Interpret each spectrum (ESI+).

{"spectrum": 1, "precursor_charge": "1+", "pepmass": 318.1667, "msms": [[201.124,100,"C9H17N2O3+"],[86.097,65,"C5H12N+"],[229.119,13,"C10H17N2O4+"],[301.118,12],[202.127,9],[155.118,8,"C8H15N2O+"],[211.087,7],[184.097,6,"C9H14NO3+"]]}
Result: C13H24N3O6+; most likely C13H23N3O6 as [M+H]+. No structure assigned. Estimated probability 1.00. Observed at 0.7 min.
Structure candidates for C13H23N3O6 [M+H]+, most likely first: Asp-Ile-Ala, CCC(C)C(NC(=O)C(N)CC(=O)O)C(=O)NC(C)C(=O)O 0.16; Leu-Asp-Ala, CC(C)CC(N)C(=O)NC(CC(=O)O)C(=O)NC(C)C(=O)O 0.09; Asp-Leu-Ala, CC(C)CC(NC(=O)C(N)CC(=O)O)C(=O)NC(C)C(=O)O 0.07; Ile-Asp-Ala, CCC(C)C(N)C(=O)NC(CC(=O)O)C(=O)NC(C)C(=O)O 0.04; none of these 0.64

{"spectrum": 2, "precursor_charge": "1+", "pepmass": 204.1234, "msms": [[109.065,100,"C7H9O+"],[111.081,84,"C7H11O+"],[97.065,78,"C6H9O+"],[113.060,77,"C6H9O2+"],[131.071,70,"C6H11O3+"],[139.076,53,"C8H11O2+"],[83.049,49,"C5H7O+"],[169.086,44,"C9H13O3+"],[127.076,38,"C7H11O2+"],[171.102,33],[125.060,32,"C7H9O2+"],[153.091,30],[93.070,27,"C7H9+"],[123.081,26],[85.065,23,"C5H9O+"],[81.070,23,"C6H9+"],[127.039,22,"C6H7O3+"],[99.044,22,"C5H7O2+"],[111.045,20,"C6H7O2+"],[141.092,20,"C8H13O2+"],[95.049,17,"C6H7O+"],[171.066,17],[138.056,16],[141.055,16,"C7H9O3+"],[101.060,14,"C5H9O2+"],[85.029,13,"C4H5O2+"],[115.076,13,"C6H11O2+"],[98.068,12],[126.055,11],[163.941,11],[71.049,11,"C4H7O+"],[95.086,10,"C7H11+"],[189.076,10],[140.079,10],[125.097,10],[107.086,9,"C8H11+"]]}
Result: Composition C9H18NO4+; not identified further. Estimated probability 0.91. Observed at 0.7 min.

{"spectrum": 3, "precursor_charge": "1+", "pepmass": 348.1769, "msms": [[201.124,100,"C9H17N2O3+"],[86.097,62,"C5H12N+"],[229.118,15,"C10H17N2O4+"],[120.066,14,"C4H10NO3+"],[202.127,9],[330.166,7,"C14H24N3O6+"],[155.118,6,"C8H15N2O+"],[184.097,6,"C9H14NO3+"],[215.139,4,"C10H19N2O3+"],[74.060,4,"C3H8NO+"]]}
Result: C14H26N3O7+; most likely C14H25N3O7 as [M+H]+. No structure assigned. Estimated probability 1.00. Observed at 0.7 min.
Structure candidates for C14H25N3O7 [M+H]+, most likely first: Asp-Leu-Thr, CC(C)CC(NC(=O)C(N)CC(=O)O)C(=O)NC(C(=O)O)C(C)O 0.20; Asp-Ile-Thr, CCC(C)C(NC(=O)C(N)CC(=O)O)C(=O)NC(C(=O)O)C(C)O 0.13; none of these 0.67

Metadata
Sample origin: Mus musculus
Mass spectrometer: Q Exactive
Preparation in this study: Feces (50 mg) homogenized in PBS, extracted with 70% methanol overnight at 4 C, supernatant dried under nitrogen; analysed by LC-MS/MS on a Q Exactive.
Treatment: mono-colonized with Prevotella copri
Material: feces
Study: Mono-Colonized GF Reporter Mice
